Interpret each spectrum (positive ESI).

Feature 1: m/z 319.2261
dominant [>30%]: 319.2256 [C20H31O3+ (precursor)]; 301.2157 [C20H29O2+ (H2O lost)]; 163.1113 [C11H15O+]; 151.1115 [C10H15O+]; 149.0959 [C10H13O+]; 133.1010 [C10H13+]; 85.0648 [C5H9O+]; 57.0703 [C4H9+]
intermediate [5-30%]: 217.1586 [C15H21O+]; 199.1478 [C15H19+]; 177.1273 [C12H17O+]; 145.1011 [C11H13+]; 121.1011 [C9H13+]; 81.0700 [C6H9+]
Annotation: Composition C20H31O3+; not identified further. Observed at 371 s.

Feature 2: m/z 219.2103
dominant [>30%]: 219.2104 [C16H27+ (precursor)]; 163.1479 [C12H19+ (C4H8 lost)]; 149.1323 [C11H17+ (C5H10 lost)]; 135.1165 [C10H15+ (C6H12 lost)]; 121.1010 [C9H13+ (C7H14 lost)]; 107.0854 [C8H11+]; 69.0701 [C5H9+]
intermediate [5-30%]: 177.1638 [C13H21+ (C3H6 lost)]; 123.1166 [C9H15+ (C7H12 lost)]; 109.1010 [C8H13+]; 95.0854 [C7H11+]; 93.0697 [C7H9+]; 83.0855 [C6H11+]; 57.0703 [C4H9+]
Annotation: Composition C16H27+; not identified further. Observed at 372 s.

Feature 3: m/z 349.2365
dominant [>30%]: 349.2362 [C21H33O4+ (precursor)]; 71.0857 [C5H11+]
intermediate [5-30%]: 331.2265 [C21H31O3+ (H2O lost)]; 231.1376 [C15H19O2+]; 215.1425 [C15H19O+]; 163.1113 [C11H15O+]; 99.0802 [C6H11O+]
minor [<5%]: 313.2155 [C21H29O2+ (2 H2O lost)]; 197.1316; 187.1478 [C14H19+]; 149.0953 [C10H13O+]; 145.1011 [C11H13+]; 121.1009 [C9H13+]; 81.0697 [C6H9+]
Annotation: Composition C21H33O4+; not identified further. Observed at 374 s.

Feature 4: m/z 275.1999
dominant [>30%]: 275.1997 [C18H27O2+ (precursor)]; 97.0647 [C6H9O+]; 55.0183 [C3H3O+]
intermediate [5-30%]: 149.0955 [C10H13O+]; 133.1008 [C10H13+]; 119.0851 [C9H11+]; 107.0854 [C8H11+]; 105.0697 [C8H9+]; 95.0855 [C7H11+]; 93.0697 [C7H9+]; 91.0541 [C7H7+]; 81.0699 [C6H9+]; 69.0701 [C5H9+]; 67.0545 [C5H7+]
Annotation: Composition C18H27O2+; not identified further. Observed at 377 s.

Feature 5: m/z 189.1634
dominant [>30%]: 189.1634 [C14H21+ (precursor)]; 133.1009 [C10H13+ (C4H8 lost)]
intermediate [5-30%]: 161.1322 [C12H17+ (C2H4 lost)]; 147.1165 [C11H15+ (C3H6 lost)]; 121.1009 [C9H13+ (C5H8 lost)]; 119.0853 [C9H11+ (C5H10 lost)]; 109.1010 [C8H13+ (C6H8 lost)]; 107.0853 [C8H11+ (C6H10 lost)]; 105.0697 [C8H9+ (C6H12 lost)]; 95.0854 [C7H11+ (C7H10 lost)]; 93.0698 [C7H9+ (C7H12 lost)]; 91.0541 [C7H7+ (C7H14 lost)]; 81.0699 [C6H9+]
minor [<5%]: 67.0545 [C5H7+]
Annotation: Composition C14H21+; not identified further. Observed at 384 s.

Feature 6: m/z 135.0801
dominant [>30%]: 135.0802 [C9H11O+ (precursor)]
intermediate [5-30%]: 117.0696 [C9H9+ (H2O lost)]; 107.0854 [C8H11+ (CO lost)]; 93.0698 [C7H9+ (C2H2O lost)]; 79.0543 [C6H7+ (C3H4O lost)]
minor [<5%]: 133.0646; 115.0540; 109.0647 [C7H9O+ (C2H2 lost)]; 107.0488 [C7H7O+ (C2H4 lost)]; 105.0697 [C8H9+ (CH2O lost)]; 95.0493 [C6H7O+ (C3H4 lost)]; 91.0541 [C7H7+ (C2H4O lost)]; 67.0545 [C5H7+ (C4H4O lost)]; 55.0183 [C3H3O+ (C6H8 lost)]
Annotation: Composition C9H11O+; not identified further. Observed at 385 s.

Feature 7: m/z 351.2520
dominant [>30%]: 351.2530 [C21H35O4+ (precursor)]; 333.2421 [C21H33O3+ (H2O lost)]; 315.2311 [C21H31O2+ (2 H2O lost)]; 191.1424 [C13H19O+]; 165.1270 [C11H17O+]; 163.1114 [C11H15O+]; 149.0959 [C10H13O+]; 133.1009 [C10H13+]; 99.0803 [C6H11O+]; 81.0699 [C6H9+]; 71.0857 [C5H11+]
intermediate [5-30%]: 297.2201 [C21H29O+ (3 H2O lost)]; 217.1585 [C15H21O+]; 119.0851 [C9H11+]
Annotation: Composition C21H35O4+; not identified further. Observed at 387 s.

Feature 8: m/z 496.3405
dominant [>30%]: 496.3417 [C31H46NO4+ (precursor)]; 436.3203 [C29H42NO2+ (C2H4O2 lost)]; 216.1010 [C13H14NO2+]; 166.0860 [C9H12NO2+]; 152.0700 [C8H10NO2+]
intermediate [5-30%]: 298.1796 [C19H24NO2+]; 284.1633 [C18H22NO2+]; 218.1171 [C13H16NO2+]; 205.1951 [C15H25+]; 192.1016 [C11H14NO2+]; 180.1014 [C10H14NO2+]; 178.0860 [C10H12NO2+]; 109.1011 [C8H13+]; 95.0854 [C7H11+]
Annotation: Composition C31H46NO4+; not identified further. Observed at 388 s.

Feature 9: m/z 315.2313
dominant [>30%]: 315.2313 [C21H31O2+ (precursor)]; 297.2209 [C21H29O+ (H2O lost)]; 231.1740 [C16H23O+ (C5H8O lost)]; 133.1009 [C10H13+]; 91.0541 [C7H7+]
intermediate [5-30%]: 165.1272 [C11H17O+]; 163.1115 [C11H15O+]; 145.1010 [C11H13+]; 135.0802 [C9H11O+]; 131.0853 [C10H11+]; 119.0853 [C9H11+]; 105.0697 [C8H9+]; 97.0647 [C6H9O+]; 93.0698 [C7H9+]
Annotation: Composition C21H31O2+; not identified further. Possibly an in-source product of scan 7. Observed at 388 s.

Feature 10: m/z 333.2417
dominant [>30%]: 333.2419 [C21H33O3+ (precursor)]; 315.2314 [C21H31O2+ (H2O lost)]; 165.1272 [C11H17O+]; 163.1115 [C11H15O+]; 133.1009 [C10H13+]; 99.0803 [C6H11O+]; 71.0857 [C5H11+]
intermediate [5-30%]: 217.1586 [C15H21O+]; 191.1426 [C13H19O+]; 145.1009 [C11H13+]; 121.1010 [C9H13+]; 93.0698 [C7H9+]; 91.0541 [C7H7+]; 81.0699 [C6H9+]
Annotation: Composition C21H33O3+; not identified further. Possibly an in-source product of scan 7. Observed at 389 s.

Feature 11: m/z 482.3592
dominant [>30%]: 104.1068 [C5H14NO+]
intermediate [5-30%]: 482.3635 [C24H53NO6P+ (precursor)]; 184.0732 [C5H15NO4P+]; 124.9992 [C2H6O4P+]; 86.0964 [C5H12N+]
minor [<5%]: 422.3038; 60.0811 [C3H10N+]
Annotation: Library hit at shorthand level: LPC O-16:0 | C24H52NO6P | [M+H]+. Belongs to ether lysophosphatidylcholine. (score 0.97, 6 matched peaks). Observed at 390 s.

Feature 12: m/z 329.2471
dominant [>30%]: 329.2472 [C22H33O2+ (precursor)]; 131.0854 [C10H11+]
intermediate [5-30%]: 215.1790 [C16H23+]; 187.1479 [C14H19+]; 159.1166 [C12H15+]; 145.1007 [C11H13+]; 143.0849 [C11H11+]; 129.0697 [C10H9+]; 117.0692 [C9H9+]; 105.0696 [C8H9+]; 91.0541 [C7H7+]; 89.0597; 81.0697 [C6H9+]; 79.0543 [C6H7+]
Annotation: Composition C22H33O2+; not identified further. Observed at 396 s.

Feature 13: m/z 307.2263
dominant [>30%]: 307.2267 [C19H31O3+ (precursor)]; 151.1116 [C10H15O+]
intermediate [5-30%]: 275.2000 [C18H27O2+ (CH4O lost)]; 209.1896 [C14H25O+ (C5H6O2 lost)]; 139.1114 [C9H15O+]; 137.0959 [C9H13O+]; 123.1166 [C9H15+]; 121.1012 [C9H13+]; 109.1011 [C8H13+]; 95.0854 [C7H11+]; 81.0699 [C6H9+]; 71.0494 [C4H7O+]; 69.0701 [C5H9+]; 67.0545 [C5H7+]
Annotation: Composition C19H31O3+; not identified further. Observed at 406 s.

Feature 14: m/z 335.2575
dominant [>30%]: 335.2575 [C21H35O3+ (precursor)]; 317.2470 [C21H33O2+ (H2O lost)]; 165.1272 [C11H17O+]
intermediate [5-30%]: 289.2521 [C20H33O+ (CH2O2 lost)]; 279.1945 [C17H27O3+ (C4H8 lost)]; 119.0853 [C9H11+]; 109.0647 [C7H9O+]; 105.0697 [C8H9+]; 99.0802 [C6H11O+]; 95.0854 [C7H11+]; 81.0699 [C6H9+]; 71.0857 [C5H11+]; 69.0701 [C5H9+]
minor [<5%]: 107.0852 [C8H11+]
Annotation: Composition C21H35O3+; not identified further. Observed at 407 s.

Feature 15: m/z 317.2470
dominant [>30%]: 317.2471 [C21H33O2+ (precursor)]
intermediate [5-30%]: 289.2520 [C20H33O+ (CO lost)]; 177.1271 [C12H17O+]; 163.1115 [C11H15O+]; 161.1324 [C12H17+]; 147.1166 [C11H15+]; 135.0802 [C9H11O+]; 133.1010 [C10H13+]; 119.0854 [C9H11+]; 107.0854 [C8H11+]; 105.0697 [C8H9+]; 93.0698 [C7H9+]; 81.0699 [C6H9+]; 69.0701 [C5H9+]
Annotation: Composition C21H33O2+; not identified further. Possibly an in-source product of scan 14. Observed at 407 s.

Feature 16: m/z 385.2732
dominant [>30%]: 163.1479 [C12H19+]; 153.0543 [C8H9O3+]; 149.1323 [C11H17+]; 121.1010 [C9H13+]; 81.0700 [C6H9+]
intermediate [5-30%]: 385.2731 [C25H37O3+ (precursor)]; 367.2627 [C25H35O2+ (H2O lost)]; 161.1321 [C12H17+]; 135.1165 [C10H15+]; 123.1167 [C9H15+]; 109.1010 [C8H13+]; 107.0853 [C8H11+]; 95.0854 [C7H11+]; 93.0699 [C7H9+]
Annotation: Composition C25H37O3+; not identified further. Observed at 417 s.

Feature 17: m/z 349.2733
dominant [>30%]: 349.2733 [C22H37O3+ (precursor)]; 179.1428 [C12H19O+]
intermediate [5-30%]: 331.2634 [C22H35O2+ (H2O lost)]; 293.2103 [C18H29O3+ (C4H8 lost)]; 123.0802 [C8H11O+]; 109.0649 [C7H9O+]
minor [<5%]: 133.1010; 121.1012; 109.1010; 107.0852 [C8H11+]; 95.0854; 81.0699 [C6H9+]; 71.0858; 69.0700
Annotation: Composition C22H37O3+; not identified further. Observed at 421 s.

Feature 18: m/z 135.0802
dominant [>30%]: 135.0802 [C9H11O+ (precursor)]
intermediate [5-30%]: 117.0697 [C9H9+ (H2O lost)]; 107.0854 [C8H11+ (CO lost)]; 93.0699 [C7H9+ (C2H2O lost)]; 79.0542 [C6H7+ (C3H4O lost)]; 55.0183 [C3H3O+ (C6H8 lost)]
minor [<5%]: 133.0644; 124.8285; 115.0540; 109.0644 [C7H9O+ (C2H2 lost)]; 107.0488 [C7H7O+ (C2H4 lost)]; 105.0698 [C8H9+ (CH2O lost)]; 91.0540 [C7H7+ (C2H4O lost)]
Annotation: Composition C9H11O+; not identified further. Observed at 423 s.
Possible structures for C9H12O2 [M+H-H2O]+ (probability): 3a-hydroxy-5,6,7,7a-tetrahydro-4H-inden-1-one, O=C1C=CC2(O)CCCCC12, p=4%; 7-hydroxy-3a,4,5,6,7,7a-hexahydroinden-1-one, O=C1C=CC2CCCC(O)C12, p=3%; 3-(cyclohexen-1-yl)prop-2-enoic acid, O=C(O)C=CC1=CCCCC1, p=3%; something else, p=90%

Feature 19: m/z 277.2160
dominant [>30%]: 277.2157 [C18H29O2+ (precursor)]; 135.1162 [C10H15+]; 121.1010 [C9H13+]
intermediate [5-30%]: 163.1481 [C12H19+]; 149.1324 [C11H17+]; 147.1164 [C11H15+]; 133.1008 [C10H13+]; 109.1011 [C8H13+]; 107.0854 [C8H11+]; 95.0855 [C7H11+]; 93.0698 [C7H9+]; 81.0700 [C6H9+]; 79.0544 [C6H7+]; 67.0545 [C5H7+]
Annotation: Composition C18H29O2+; not identified further. Likely class: Fatty Acyls. Observed at 429 s.

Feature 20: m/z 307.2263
dominant [>30%]: 307.2265 [C19H31O3+ (precursor)]; 109.0646 [C7H9O+]
intermediate [5-30%]: 289.2161 [C19H29O2+ (H2O lost)]; 251.1641; 165.1272 [C11H17O+]; 121.1012 [C9H13+]; 119.0855 [C9H11+]; 107.0853 [C8H11+]; 97.0648 [C6H9O+]; 95.0854 [C7H11+]; 93.0697 [C7H9+]; 81.0700 [C6H9+]; 69.0700 [C5H9+]; 67.0545 [C5H7+]
Annotation: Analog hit: FA 18:3;O2 | [M+H-H2O]+ | delta +14.0157 | +CH2. That gives C19H31O3+. The scaffold is a hypothesis. Observed at 431 s.

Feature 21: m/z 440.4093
dominant [>30%]: 440.4090 [C27H54NO3+ (precursor)]; 340.3205 [C21H42NO2+]; 283.2628 [C18H35O2+]
intermediate [5-30%]: 300.2889 [C18H38NO2+]; 102.0912 [C5H12NO+]; 85.0648 [C5H9O+]; 62.0604 [C2H8NO+]
minor [<5%]: 422.3056; 234.1117; 216.1022; 123.1165 [C9H15+]; 84.0807 [C5H10N+]; 81.0699; 57.0703 [C4H9+]
Annotation: Ion C27H54NO3+, likely [M+H]+ of C27H53NO3; structure open. Likely class: Fatty Acyls. Observed at 434 s.
Possible structures for C27H53NO3 [M+H]+ (probability): CCCCCCCCCCCCCCCC(=O)OCCN1C(C)(C)CC(O)CC1(C)C (in silico), p=20%; something else, p=80%

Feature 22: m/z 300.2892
dominant [>30%]: 62.0604 [C2H8NO+]
intermediate [5-30%]: 300.2893 [C18H38NO2+ (precursor)]; 283.2627 [C18H35O2+ (NH3 lost)]; 71.0857 [C5H11+]; 57.0703 [C4H9+]
minor [<5%]: 282.2788 [C18H36NO+ (H2O lost)]; 95.0854 [C7H11+]; 85.1012 [C6H13+]; 81.0701 [C6H9+]
Annotation: Palmitoylethanolamide, C18H37NO2, [M+H]+, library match (level 2). SMILES CCCCCCCCCCCCCCCC(=O)NCCO Lipid shorthand: NAE 16:0. Chain, branch and double-bond positions are not determined. Belongs to Organic acids and derivatives / Carboximidic acids and derivatives. Observed at 438 s.

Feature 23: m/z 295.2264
dominant [>30%]: 295.2264 [C18H31O3+ (precursor)]
intermediate [5-30%]: 277.2159 [C18H29O2+ (H2O lost)]; 151.1115 [C10H15O+]; 147.1164 [C11H15+]; 139.1115 [C9H15O+]; 135.1166 [C10H15+]; 121.1010 [C9H13+]; 109.1011 [C8H13+]; 107.0852 [C8H11+]; 95.0854 [C7H11+]; 93.0698 [C7H9+]; 90.9765; 81.0700 [C6H9+]; 69.0701 [C5H9+]
Annotation: Ion C18H31O3+, likely [M+H]+ of C18H30O3; structure open. Observed at 440 s.
Possible structures for C18H30O3 [M+H]+ (probability): CCCc1oc(CCCCCCCCC(=O)O)c(C)c1C, p=40%; etheroleic acid, CCCCC=COC=CC=CCCCCCCCC(=O)O, p=4%; something else, p=56%

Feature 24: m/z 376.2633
dominant [>30%]: 145.1010 [C11H13+]; 119.0854 [C9H11+]; 86.0601 [C4H8NO+]
intermediate [5-30%]: 376.2626 [C26H34NO+ (precursor)]; 230.1537 [C15H20NO+]; 159.1167 [C12H15+]
minor [<5%]: 185.1322 [C14H17+]; 131.0851; 117.0696 [C9H9+]
Annotation: Tentative composition C26H34NO+. Observed at 444 s.

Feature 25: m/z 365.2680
dominant [>30%]: 347.2581 [C22H35O3+ (H2O lost)]; 315.2310 [C21H31O2+ (CH6O2 lost)]; 297.2219 [C21H29O+ (CH8O3 lost)]; 191.1426 [C13H19O+]; 165.1273 [C11H17O+]; 163.1113 [C11H15O+]; 149.0960 [C10H13O+]; 145.1010 [C11H13+]; 133.1009 [C10H13+]; 131.0853 [C10H11+]; 121.1009 [C9H13+]; 99.0803 [C6H11O+]; 81.0699 [C6H9+]; 71.0857 [C5H11+]
Annotation: Composition C22H37O4+; not identified further. Observed at 444 s.

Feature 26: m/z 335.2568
dominant [>30%]: 335.2578 [C21H35O3+ (precursor)]; 179.1430 [C12H19O+]
intermediate [5-30%]: 303.2320 [C20H31O2+ (CH4O lost)]; 279.1955 [C17H27O3+ (C4H8 lost)]; 165.1273 [C11H17O+]; 151.1116 [C10H15O+]; 137.0961 [C9H13O+]; 123.0802 [C8H11O+]; 121.1010 [C9H13+]; 95.0855 [C7H11+]; 81.0698 [C6H9+]
minor [<5%]: 133.1009 [C10H13+]; 109.1009 [C8H13+]; 109.0647 [C7H9O+]
Annotation: Composition C21H35O3+; not identified further. Observed at 445 s.

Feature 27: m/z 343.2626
dominant [>30%]: 343.2625 [C23H35O2+ (precursor)]; 145.1010 [C11H13+]; 131.0853 [C10H11+]; 117.0697 [C9H9+]
intermediate [5-30%]: 311.2358 [C22H31O+ (CH4O lost)]; 173.1326 [C13H17+]; 159.1167 [C12H15+]; 143.0854 [C11H11+]; 133.1010 [C10H13+]; 129.0697 [C10H9+]; 95.0854 [C7H11+]; 93.0697 [C7H9+]; 91.0541 [C7H7+]; 81.0699 [C6H9+]
Annotation: Composition C23H35O2+; not identified further. Observed at 453 s.

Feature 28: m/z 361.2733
dominant [>30%]: 361.2737 [C23H37O3+ (precursor)]; 315.2317 [C21H31O2+ (C2H6O lost)]; 297.2211 [C21H29O+ (C2H8O2 lost)]; 165.1270 [C11H17O+]; 163.1114 [C11H15O+]; 159.1165 [C12H15+]; 145.1011 [C11H13+]; 133.1009 [C10H13+]; 121.1010 [C9H13+]; 99.0804 [C6H11O+]; 85.0648 [C5H9O+]; 71.0858 [C5H11+]
intermediate [5-30%]: 135.1166 [C10H15+]; 81.0700 [C6H9+]
Annotation: Composition C23H37O3+; not identified further. Observed at 463 s.

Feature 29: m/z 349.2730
dominant [>30%]: 349.2733 [C22H37O3+ (precursor)]; 317.2471 [C21H33O2+ (CH4O lost)]; 165.1272 [C11H17O+]
intermediate [5-30%]: 289.2520 [C20H33O+ (C2H4O2 lost)]; 177.1274 [C12H17O+]; 161.1325 [C12H17+]; 119.0853 [C9H11+]; 109.0647 [C7H9O+]; 105.0696 [C8H9+]; 95.0852 [C7H11+]; 93.0698 [C7H9+]; 81.0699 [C6H9+]; 71.0857 [C5H11+]; 69.0701 [C5H9+]
Annotation: Composition C22H37O3+; not identified further. Observed at 463 s.

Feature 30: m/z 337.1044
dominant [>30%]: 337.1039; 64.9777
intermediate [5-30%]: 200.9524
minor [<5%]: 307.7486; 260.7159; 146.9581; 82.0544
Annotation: Not annotated. Observed at 522 s.

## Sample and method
Source given for the study: environmental samples
MS platform: Q Exactive
Preparation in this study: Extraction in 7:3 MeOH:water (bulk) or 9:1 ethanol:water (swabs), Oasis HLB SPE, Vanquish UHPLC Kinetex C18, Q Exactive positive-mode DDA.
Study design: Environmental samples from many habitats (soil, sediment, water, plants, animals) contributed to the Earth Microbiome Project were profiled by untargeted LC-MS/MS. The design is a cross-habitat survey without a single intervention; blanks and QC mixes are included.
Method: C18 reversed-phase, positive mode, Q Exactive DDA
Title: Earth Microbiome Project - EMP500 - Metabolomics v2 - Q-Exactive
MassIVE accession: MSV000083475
